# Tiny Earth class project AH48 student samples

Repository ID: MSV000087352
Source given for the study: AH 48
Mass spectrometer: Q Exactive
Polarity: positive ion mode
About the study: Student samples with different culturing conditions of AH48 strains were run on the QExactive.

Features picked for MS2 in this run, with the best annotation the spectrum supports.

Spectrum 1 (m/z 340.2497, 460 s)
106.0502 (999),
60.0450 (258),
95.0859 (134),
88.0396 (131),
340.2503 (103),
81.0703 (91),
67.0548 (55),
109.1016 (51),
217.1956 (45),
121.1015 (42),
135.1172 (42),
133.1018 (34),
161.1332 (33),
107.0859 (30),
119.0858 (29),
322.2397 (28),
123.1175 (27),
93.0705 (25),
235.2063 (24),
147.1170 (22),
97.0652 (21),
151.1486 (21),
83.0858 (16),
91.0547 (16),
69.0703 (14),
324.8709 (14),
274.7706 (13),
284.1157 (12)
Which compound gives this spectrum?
Level 3: related to the [M+H-H2O]+ ion of 3-hydroxylauroyl serine, CCCCCCCCCC(O)CC(=O)NC(CO)C(=O)O, with +C4H6 (+54.0470 Da). That gives C19H34NO4+. The link is tentative.
Peak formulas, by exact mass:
  60.0450 C2H6NO+
  67.0548 C5H7+
  69.0703 C5H9+
  81.0703 C6H9+
  83.0858 C6H11+
  88.0396 C3H6NO2+
  93.0705 C7H9+
  95.0859 C7H11+
  97.0652 C6H9O+
  106.0502 C3H8NO3+
  107.0859 C8H11+
  109.1016 C8H13+
  121.1015 C9H13+
  123.1175 C9H15+
  133.1018 C10H13+
  135.1172 C10H15+
  147.1170 C11H15+
  151.1486 C11H19+
  161.1332 C12H17+
  217.1956 C16H25+
  235.2063 C16H27O+
  322.2397 C19H32NO3+ (H2O lost)
  340.2503 precursor

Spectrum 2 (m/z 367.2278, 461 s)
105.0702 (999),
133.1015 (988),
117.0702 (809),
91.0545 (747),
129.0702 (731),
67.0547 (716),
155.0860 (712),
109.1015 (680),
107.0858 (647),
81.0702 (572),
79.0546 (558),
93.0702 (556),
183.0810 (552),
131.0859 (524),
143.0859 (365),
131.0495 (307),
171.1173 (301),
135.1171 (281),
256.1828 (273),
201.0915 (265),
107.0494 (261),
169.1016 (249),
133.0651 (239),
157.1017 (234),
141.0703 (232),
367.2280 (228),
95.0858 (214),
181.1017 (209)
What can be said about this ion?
The ion is C24H31O3+. Confidence 1.00.
Peak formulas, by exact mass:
  67.0547 C5H7+
  79.0546 C6H7+
  81.0702 C6H9+
  91.0545 C7H7+
  93.0702 C7H9+
  95.0858 C7H11+
  105.0702 C8H9+
  107.0494 C7H7O+
  107.0858 C8H11+
  109.1015 C8H13+
  117.0702 C9H9+
  129.0702 C10H9+
  131.0495 C9H7O+
  131.0859 C10H11+
  133.0651 C9H9O+
  133.1015 C10H13+
  135.1171 C10H15+
  141.0703 C11H9+
  143.0859 C11H11+
  155.0860 C12H11+
  157.1017 C12H13+
  169.1016 C13H13+
  171.1173 C13H15+
  181.1017 C14H13+
  183.0810 C13H11O+
  201.0915 C13H13O2+
  256.1828 C18H24O+•
  367.2280 precursor

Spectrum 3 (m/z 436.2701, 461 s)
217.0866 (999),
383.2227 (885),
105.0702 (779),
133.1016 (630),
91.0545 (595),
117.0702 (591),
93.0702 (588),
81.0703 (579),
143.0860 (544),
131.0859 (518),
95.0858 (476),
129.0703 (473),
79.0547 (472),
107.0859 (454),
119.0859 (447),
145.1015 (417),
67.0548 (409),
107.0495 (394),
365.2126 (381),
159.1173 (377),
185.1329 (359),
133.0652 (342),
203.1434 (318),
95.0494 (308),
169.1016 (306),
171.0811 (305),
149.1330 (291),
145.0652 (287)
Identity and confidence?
The ion is C24H38NO6+. Confidence 1.00.
Peak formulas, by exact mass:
  67.0548 C5H7+
  79.0547 C6H7+
  81.0703 C6H9+
  91.0545 C7H7+
  93.0702 C7H9+
  95.0494 C6H7O+
  95.0858 C7H11+
  105.0702 C8H9+
  107.0495 C7H7O+
  107.0859 C8H11+
  117.0702 C9H9+
  119.0859 C9H11+
  129.0703 C10H9+
  131.0859 C10H11+
  133.0652 C9H9O+
  133.1016 C10H13+
  143.0860 C11H11+
  145.0652 C10H9O+
  145.1015 C11H13+
  149.1330 C11H17+
  159.1173 C12H15+
  169.1016 C13H13+
  171.0811 C12H11O+
  185.1329 C14H17+
  203.1434 C14H19O+
  217.0866 C13H13O3+
  365.2126 C24H29O3+ (H9NO3 lost)
  383.2227 C24H31O4+ (2 H2O + NH3 lost)

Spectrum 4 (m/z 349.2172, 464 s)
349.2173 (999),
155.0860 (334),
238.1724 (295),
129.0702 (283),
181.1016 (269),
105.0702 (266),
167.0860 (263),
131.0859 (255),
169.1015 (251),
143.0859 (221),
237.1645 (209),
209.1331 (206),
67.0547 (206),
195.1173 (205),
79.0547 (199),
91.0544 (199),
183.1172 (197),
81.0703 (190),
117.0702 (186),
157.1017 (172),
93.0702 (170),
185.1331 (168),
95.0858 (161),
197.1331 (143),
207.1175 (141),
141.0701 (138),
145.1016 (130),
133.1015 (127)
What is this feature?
The ion is C24H29O2+. Confidence 0.99.
Peak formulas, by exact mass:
  67.0547 C5H7+
  79.0547 C6H7+
  81.0703 C6H9+
  91.0544 C7H7+
  93.0702 C7H9+
  95.0858 C7H11+
  105.0702 C8H9+
  117.0702 C9H9+
  129.0702 C10H9+
  131.0859 C10H11+
  133.1015 C10H13+
  141.0701 C11H9+
  143.0859 C11H11+
  145.1016 C11H13+
  155.0860 C12H11+
  157.1017 C12H13+
  167.0860 C13H11+
  169.1015 C13H13+
  181.1016 C14H13+
  183.1172 C14H15+
  185.1331 C14H17+
  195.1173 C15H15+
  197.1331 C15H17+
  207.1175 C16H15+
  209.1331 C16H17+
  237.1645 C18H21+
  238.1724 C18H22+•
  349.2173 precursor

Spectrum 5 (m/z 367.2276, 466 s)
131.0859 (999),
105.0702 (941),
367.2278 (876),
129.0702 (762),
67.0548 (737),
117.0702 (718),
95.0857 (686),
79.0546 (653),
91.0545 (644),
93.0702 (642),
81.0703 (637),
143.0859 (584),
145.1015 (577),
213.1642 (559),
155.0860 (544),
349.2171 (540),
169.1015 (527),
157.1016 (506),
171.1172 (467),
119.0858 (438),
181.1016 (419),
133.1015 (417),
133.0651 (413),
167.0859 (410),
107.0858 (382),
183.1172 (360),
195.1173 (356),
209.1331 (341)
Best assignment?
The ion is C24H31O3+. Confidence 1.00.
Peak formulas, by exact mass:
  67.0548 C5H7+
  79.0546 C6H7+
  81.0703 C6H9+
  91.0545 C7H7+
  93.0702 C7H9+
  95.0857 C7H11+
  105.0702 C8H9+
  107.0858 C8H11+
  117.0702 C9H9+
  119.0858 C9H11+
  129.0702 C10H9+
  131.0859 C10H11+
  133.0651 C9H9O+
  133.1015 C10H13+
  143.0859 C11H11+
  145.1015 C11H13+
  155.0860 C12H11+
  157.1016 C12H13+
  167.0859 C13H11+
  169.1015 C13H13+
  171.1172 C13H15+
  181.1016 C14H13+
  183.1172 C14H15+
  195.1173 C15H15+
  209.1331 C16H17+
  213.1642 C16H21+
  349.2171 C24H29O2+ (H2O lost)
  367.2278 precursor

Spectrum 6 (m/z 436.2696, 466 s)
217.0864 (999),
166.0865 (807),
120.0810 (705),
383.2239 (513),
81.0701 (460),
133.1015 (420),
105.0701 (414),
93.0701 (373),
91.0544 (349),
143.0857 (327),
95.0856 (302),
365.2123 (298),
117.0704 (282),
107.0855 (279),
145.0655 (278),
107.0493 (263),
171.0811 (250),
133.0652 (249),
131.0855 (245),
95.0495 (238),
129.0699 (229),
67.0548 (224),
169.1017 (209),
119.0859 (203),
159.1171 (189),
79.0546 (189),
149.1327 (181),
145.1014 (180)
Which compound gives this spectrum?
The ion is C24H38NO6+. Confidence 1.00.
Peak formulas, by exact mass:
  67.0548 C5H7+
  79.0546 C6H7+
  81.0701 C6H9+
  91.0544 C7H7+
  93.0701 C7H9+
  95.0495 C6H7O+
  95.0856 C7H11+
  105.0701 C8H9+
  107.0493 C7H7O+
  107.0855 C8H11+
  117.0704 C9H9+
  119.0859 C9H11+
  129.0699 C10H9+
  131.0855 C10H11+
  133.0652 C9H9O+
  133.1015 C10H13+
  143.0857 C11H11+
  145.0655 C10H9O+
  145.1014 C11H13+
  149.1327 C11H17+
  159.1171 C12H15+
  166.0865 C9H12NO2+
  169.1017 C13H13+
  171.0811 C12H11O+
  217.0864 C13H13O3+
  365.2123 C24H29O3+ (H9NO3 lost)
  383.2239 C24H31O4+ (2 H2O + NH3 lost)

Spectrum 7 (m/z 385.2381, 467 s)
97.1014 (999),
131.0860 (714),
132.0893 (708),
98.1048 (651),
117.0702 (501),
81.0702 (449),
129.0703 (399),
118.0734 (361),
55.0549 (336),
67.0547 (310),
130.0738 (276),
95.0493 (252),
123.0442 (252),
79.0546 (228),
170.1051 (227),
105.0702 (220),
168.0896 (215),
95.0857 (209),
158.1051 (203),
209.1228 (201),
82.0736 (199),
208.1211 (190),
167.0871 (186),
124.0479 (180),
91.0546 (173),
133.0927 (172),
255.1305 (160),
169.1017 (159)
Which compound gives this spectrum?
The ion is C24H33O4+. Confidence 0.98.
Possible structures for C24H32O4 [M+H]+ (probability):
  0.34 Etynodiol diacetate, C#CC1(OC(C)=O)CCC2C3CCC4=CC(OC(C)=O)CCC4C3CCC21C
  0.17 Resibufogenin, CC12CCC(O)CC1CCC1C2CCC2(C)C(c3ccc(=O)oc3)CC3OC312
  0.06 CC(c1ccccc1)C(O)C=CC1C2CCC(O2)C1CC=CCCCC(=O)O
  0.43 other
Peak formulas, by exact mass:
  55.0549 C4H7+
  67.0547 C5H7+
  79.0546 C6H7+
  81.0702 C6H9+
  91.0546 C7H7+
  95.0493 C6H7O+
  95.0857 C7H11+
  97.1014 C7H13+
  105.0702 C8H9+
  117.0702 C9H9+
  123.0442 C7H7O2+
  129.0703 C10H9+
  131.0860 C10H11+
  169.1017 C13H13+

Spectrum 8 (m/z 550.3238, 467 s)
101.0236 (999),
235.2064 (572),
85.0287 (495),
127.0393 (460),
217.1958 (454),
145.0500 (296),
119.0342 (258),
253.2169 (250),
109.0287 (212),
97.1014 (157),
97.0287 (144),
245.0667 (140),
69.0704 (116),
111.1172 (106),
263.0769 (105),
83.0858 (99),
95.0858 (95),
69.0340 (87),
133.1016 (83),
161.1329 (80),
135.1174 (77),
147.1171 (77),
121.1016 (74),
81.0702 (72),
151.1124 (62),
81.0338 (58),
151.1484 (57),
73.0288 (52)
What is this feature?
Likely formula C26H44O11 ([M+NH4]+, ion C26H48NO11+). Confidence 0.99.
Peak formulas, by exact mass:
  69.0340 C4H5O+
  69.0704 C5H9+
  73.0288 C3H5O2+
  81.0338 C5H5O+
  81.0702 C6H9+
  83.0858 C6H11+
  85.0287 C4H5O2+
  95.0858 C7H11+
  97.0287 C5H5O2+
  97.1014 C7H13+
  101.0236 C4H5O3+
  109.0287 C6H5O2+
  111.1172 C8H15+
  119.0342 C4H7O4+
  121.1016 C9H13+
  127.0393 C6H7O3+
  133.1016 C10H13+
  135.1174 C10H15+
  145.0500 C6H9O4+
  147.1171 C11H15+
  151.1124 C10H15O+
  151.1484 C11H19+
  161.1329 C12H17+
  217.1958 C16H25+
  235.2064 C16H27O+
  245.0667 C10H13O7+
  253.2169 C16H29O2+
  263.0769 C10H15O8+

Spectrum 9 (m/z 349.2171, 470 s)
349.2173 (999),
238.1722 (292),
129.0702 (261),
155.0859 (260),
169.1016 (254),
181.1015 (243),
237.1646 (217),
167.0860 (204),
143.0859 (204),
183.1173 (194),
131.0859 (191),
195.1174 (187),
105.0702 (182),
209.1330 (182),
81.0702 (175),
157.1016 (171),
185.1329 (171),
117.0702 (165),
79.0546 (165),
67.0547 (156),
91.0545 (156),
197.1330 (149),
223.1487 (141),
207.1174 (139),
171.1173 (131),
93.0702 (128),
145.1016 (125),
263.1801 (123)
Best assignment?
The ion is C24H29O2+. Confidence 0.99.
Peak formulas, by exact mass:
  67.0547 C5H7+
  79.0546 C6H7+
  81.0702 C6H9+
  91.0545 C7H7+
  93.0702 C7H9+
  105.0702 C8H9+
  117.0702 C9H9+
  129.0702 C10H9+
  131.0859 C10H11+
  143.0859 C11H11+
  145.1016 C11H13+
  155.0859 C12H11+
  157.1016 C12H13+
  167.0860 C13H11+
  169.1016 C13H13+
  171.1173 C13H15+
  181.1015 C14H13+
  183.1173 C14H15+
  185.1329 C14H17+
  195.1174 C15H15+
  197.1330 C15H17+
  207.1174 C16H15+
  209.1330 C16H17+
  223.1487 C17H19+
  237.1646 C18H21+
  238.1722 C18H22+•
  263.1801 C20H23+ (C4H6O2 lost)
  349.2173 precursor

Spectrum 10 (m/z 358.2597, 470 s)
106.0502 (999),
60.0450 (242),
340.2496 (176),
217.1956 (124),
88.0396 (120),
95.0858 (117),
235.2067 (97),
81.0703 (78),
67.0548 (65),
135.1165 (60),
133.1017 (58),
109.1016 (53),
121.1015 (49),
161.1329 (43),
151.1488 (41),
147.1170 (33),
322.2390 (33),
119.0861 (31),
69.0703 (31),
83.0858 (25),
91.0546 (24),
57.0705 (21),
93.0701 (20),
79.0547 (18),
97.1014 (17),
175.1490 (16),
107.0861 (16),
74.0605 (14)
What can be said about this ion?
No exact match. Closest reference: 3-hydroxyhexadecanoyl serine, CCCCCCCCCCCCCC(O)CC(=O)NC(CO)C(=O)O ([M+H]+ 360.2744), shifted by -2.0157 (-H2). Likely C19H35NO5, observed as [M+H]+. Likely change: two fewer hydrogens (one more ring or double bond). The formula is firmer than the structure.
Peak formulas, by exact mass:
  57.0705 C4H9+
  60.0450 C2H6NO+
  67.0548 C5H7+
  69.0703 C5H9+
  79.0547 C6H7+
  81.0703 C6H9+
  83.0858 C6H11+
  88.0396 C3H6NO2+
  91.0546 C7H7+
  93.0701 C7H9+
  95.0858 C7H11+
  97.1014 C7H13+
  106.0502 C3H8NO3+
  107.0861 C8H11+
  109.1016 C8H13+
  119.0861 C9H11+
  121.1015 C9H13+
  133.1017 C10H13+
  135.1165 C10H15+
  147.1170 C11H15+
  161.1329 C12H17+
  217.1956 C16H25+
  235.2067 C16H27O+
  322.2390 C19H32NO3+ (2 H2O lost)
  340.2496 C19H34NO4+ (H2O lost)

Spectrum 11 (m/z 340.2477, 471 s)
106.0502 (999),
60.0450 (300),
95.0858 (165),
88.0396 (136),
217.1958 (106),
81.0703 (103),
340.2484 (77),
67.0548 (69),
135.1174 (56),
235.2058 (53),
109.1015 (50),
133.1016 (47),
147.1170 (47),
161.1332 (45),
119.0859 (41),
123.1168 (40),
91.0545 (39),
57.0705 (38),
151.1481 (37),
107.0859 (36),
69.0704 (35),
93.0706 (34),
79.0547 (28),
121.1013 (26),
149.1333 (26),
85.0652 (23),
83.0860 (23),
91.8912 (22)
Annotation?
Level 3: related to the [M+H-H2O]+ ion of 3-hydroxylauroyl serine, CCCCCCCCCC(O)CC(=O)NC(CO)C(=O)O, with +C4H6 (+54.0470 Da). Ion formula C19H34NO4+. The link is tentative. Co-elutes with 10, which gives this ion as a fragment: possibly formed in the source.
Peak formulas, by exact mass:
  57.0705 C4H9+
  60.0450 C2H6NO+
  67.0548 C5H7+
  69.0704 C5H9+
  79.0547 C6H7+
  81.0703 C6H9+
  83.0860 C6H11+
  85.0652 C5H9O+
  88.0396 C3H6NO2+
  93.0706 C7H9+
  95.0858 C7H11+
  106.0502 C3H8NO3+
  107.0859 C8H11+
  109.1015 C8H13+
  121.1013 C9H13+
  123.1168 C9H15+
  133.1016 C10H13+
  135.1174 C10H15+
  147.1170 C11H15+
  149.1333 C11H17+
  151.1481 C11H19+
  161.1332 C12H17+
  217.1958 C16H25+
  235.2058 C16H27O+
  340.2484 precursor

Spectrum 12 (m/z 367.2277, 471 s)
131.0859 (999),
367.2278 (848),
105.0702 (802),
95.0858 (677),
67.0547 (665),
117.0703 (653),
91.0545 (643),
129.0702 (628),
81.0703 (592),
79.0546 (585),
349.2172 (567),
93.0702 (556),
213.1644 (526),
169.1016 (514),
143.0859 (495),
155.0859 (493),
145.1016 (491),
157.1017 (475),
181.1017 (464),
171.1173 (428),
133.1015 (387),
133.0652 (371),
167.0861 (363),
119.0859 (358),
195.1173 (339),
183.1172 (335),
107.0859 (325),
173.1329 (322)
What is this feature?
The ion is C24H31O3+. Confidence 1.00.
Peak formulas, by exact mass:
  67.0547 C5H7+
  79.0546 C6H7+
  81.0703 C6H9+
  91.0545 C7H7+
  93.0702 C7H9+
  95.0858 C7H11+
  105.0702 C8H9+
  107.0859 C8H11+
  117.0703 C9H9+
  119.0859 C9H11+
  129.0702 C10H9+
  131.0859 C10H11+
  133.0652 C9H9O+
  133.1015 C10H13+
  143.0859 C11H11+
  145.1016 C11H13+
  155.0859 C12H11+
  157.1017 C12H13+
  167.0861 C13H11+
  169.1016 C13H13+
  171.1173 C13H15+
  173.1329 C13H17+
  181.1017 C14H13+
  183.1172 C14H15+
  195.1173 C15H15+
  213.1644 C16H21+
  349.2172 C24H29O2+ (H2O lost)
  367.2278 precursor
